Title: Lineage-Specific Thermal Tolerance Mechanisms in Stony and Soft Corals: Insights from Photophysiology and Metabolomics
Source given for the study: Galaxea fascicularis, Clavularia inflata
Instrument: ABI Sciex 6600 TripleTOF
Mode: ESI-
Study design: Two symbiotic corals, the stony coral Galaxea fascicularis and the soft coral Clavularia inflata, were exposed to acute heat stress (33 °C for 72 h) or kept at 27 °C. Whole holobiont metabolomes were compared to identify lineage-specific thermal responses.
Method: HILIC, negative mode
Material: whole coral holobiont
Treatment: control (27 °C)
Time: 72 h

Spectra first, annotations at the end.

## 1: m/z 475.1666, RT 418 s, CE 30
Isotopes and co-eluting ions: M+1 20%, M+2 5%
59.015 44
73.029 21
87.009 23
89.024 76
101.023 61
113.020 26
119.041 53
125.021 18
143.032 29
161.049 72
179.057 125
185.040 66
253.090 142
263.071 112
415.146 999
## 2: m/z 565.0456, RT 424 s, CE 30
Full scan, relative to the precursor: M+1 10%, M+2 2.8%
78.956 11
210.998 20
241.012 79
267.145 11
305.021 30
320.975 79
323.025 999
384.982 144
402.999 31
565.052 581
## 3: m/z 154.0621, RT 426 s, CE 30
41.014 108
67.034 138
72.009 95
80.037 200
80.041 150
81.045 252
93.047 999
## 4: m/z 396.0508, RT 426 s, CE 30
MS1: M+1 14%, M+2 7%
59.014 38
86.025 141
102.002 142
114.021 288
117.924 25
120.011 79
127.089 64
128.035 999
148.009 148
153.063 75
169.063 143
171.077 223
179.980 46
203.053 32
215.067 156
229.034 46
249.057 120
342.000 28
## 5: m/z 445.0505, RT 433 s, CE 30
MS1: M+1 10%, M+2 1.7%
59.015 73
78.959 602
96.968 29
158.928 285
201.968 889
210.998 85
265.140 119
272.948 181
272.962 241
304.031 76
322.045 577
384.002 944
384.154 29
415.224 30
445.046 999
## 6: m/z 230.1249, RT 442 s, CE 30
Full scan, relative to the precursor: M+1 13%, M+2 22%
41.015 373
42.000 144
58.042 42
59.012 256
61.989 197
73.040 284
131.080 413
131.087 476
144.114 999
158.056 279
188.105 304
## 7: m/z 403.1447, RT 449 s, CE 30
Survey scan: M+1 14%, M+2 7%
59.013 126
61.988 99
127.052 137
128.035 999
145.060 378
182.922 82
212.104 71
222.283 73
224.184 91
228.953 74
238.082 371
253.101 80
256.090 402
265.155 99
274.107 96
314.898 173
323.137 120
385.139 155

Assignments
1 (475.1666): Likely formula C15H28O13 ([M+CH3COO]-, ion C17H31O15-).
Peak assignments: 59.015 C2H3O2- | 89.024 C3H5O3- | 101.023 C4H5O3- | 179.057 C6H11O6- | 253.090 C9H17O8- | 415.146 C15H27O13- loss of C2H4O2
Structure candidates for C15H28O13 [M+CH3COO]-, most likely first: OCC1OC(OCC(O)COC2OC(CO)C(O)C(O)C2O)C(O)C(O)C1O 0.08 | OCC(O)C(O)C1OC(CO)C(OC2OC(CO)C(O)C(O)C2O)C(O)C1O 0.03 | something else 0.89
2 (565.0456): Putatively Uridine diphosphate glucose (C15H24N2O17P2, [M-H]-): O=c1ccn(C2OC(COP(=O)(O)OP(=O)(O)OC3OC(CO)C(O)C(O)C3O)C(O)C2O)c(=O)[nH]1 A positional isomer or stereoisomer could give the same spectrum. Belongs to Pyrimidine nucleotides.
Peak assignments: 384.982 C9H11N2O11P2- loss of C6H12O6 | 565.052 C15H23N2O17P2- (precursor)
3 (154.0621): Likely formula C6H9N3O2 ([M-H]-, ion C6H8N3O2-).
Peak assignments: 72.009 C2H2NO2- loss of C4H6N2 | 81.045 C4H5N2- loss of C2H3NO2 | 93.047 C5H5N2- loss of CH3NO2
Structure candidates for C6H9N3O2 [M-H]-, most likely first: histidine, NC(Cc1c[nH]cn1)C(=O)O 0.15 | 3-Imidazolyl-alanine, NC(Cc1ncc[nH]1)C(=O)O 0.03 | something else 0.82
4 (396.0508): Likely formula C12H19N3O8S2 ([M-H]-, ion C12H18N3O8S2-).
Peak assignments: 86.025 C3H4NO2- | 102.002 C3H4NOS- | 114.021 C4H4NO3- | 120.011 C3H6NO2S- | 127.089 C6H11N2O- | 128.035 C5H6NO3- | 169.063 C7H9N2O3- | 171.077 C7H11N2O3-
Structure candidates for C12H19N3O8S2 [M-H]-, most likely first: NC(CCC(=O)NC(CSSCC(NC=O)C(=O)O)C(=O)O)C(=O)O (in silico) 0.16 | something else 0.84
5 (445.0505): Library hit: Cdp-ethanolamine; C11H20N4O11P2; [M-H]-; NCCOP(=O)(O)OP(=O)(O)OCC1OC(n2ccc(N)nc2=O)C(O)C1O.
Peak assignments: 78.959 O3P- metaphosphate | 96.968 H2O4P- dihydrogen phosphate | 201.968 C2H6NO6P2- | 384.002 C9H12N3O10P2- loss of C2H7NO
6 (230.1249): Composition C8H16N5O3-; not identified further. Likely class: Carboxylic acids and derivatives. Estimated probability 1.00.
Peak assignments: 42.000 CNO- loss of C7H16N4O2 | 73.040 C2H5N2O- loss of C6H11N3O2 | 144.114 C6H14N3O- loss of C2H2N2O2 | 158.056 C5H8N3O3- loss of C3H8N2 | 188.105 C7H14N3O3- loss of CH2N2
7 (403.1447): Ion formula probably C15H23N4O9-.
Peak assignments: 59.013 C2H3O2- | 127.052 C5H7N2O2- | 128.035 C5H6NO3- | 145.060 C5H9N2O3- | 212.104 C9H14N3O3- loss of C6H9NO6 | 238.082 C10H12N3O4- loss of C5H11NO5 | 265.155 C14H21N2O3- loss of CH2N2O6 | 385.139 C15H21N4O8- loss of H2O
Structure candidates for C15H24N4O9 [M-H]-, most likely first: Glu-Glu-Gln, NC(=O)CCC(NC(=O)C(CCC(=O)O)NC(=O)C(N)CCC(=O)O)C(=O)O 0.12 | Gln-Glu-Glu, NC(=O)CCC(N)C(=O)NC(CCC(=O)O)C(=O)NC(CCC(=O)O)C(=O)O 0.09 | Glu-Gln-Glu, NC(=O)CCC(NC(=O)C(N)CCC(=O)O)C(=O)NC(CCC(=O)O)C(=O)O 0.06 | NC(=O)CCC(NC(=O)CCC(NC(=O)CCC(N)C(=O)O)C(=O)O)C(=O)O 0.06 | NC(=O)C(CCC(=O)O)NC(=O)C(CCC(=O)O)NC(=O)C(N)CCC(=O)O (in silico) 0.03 | something else 0.64
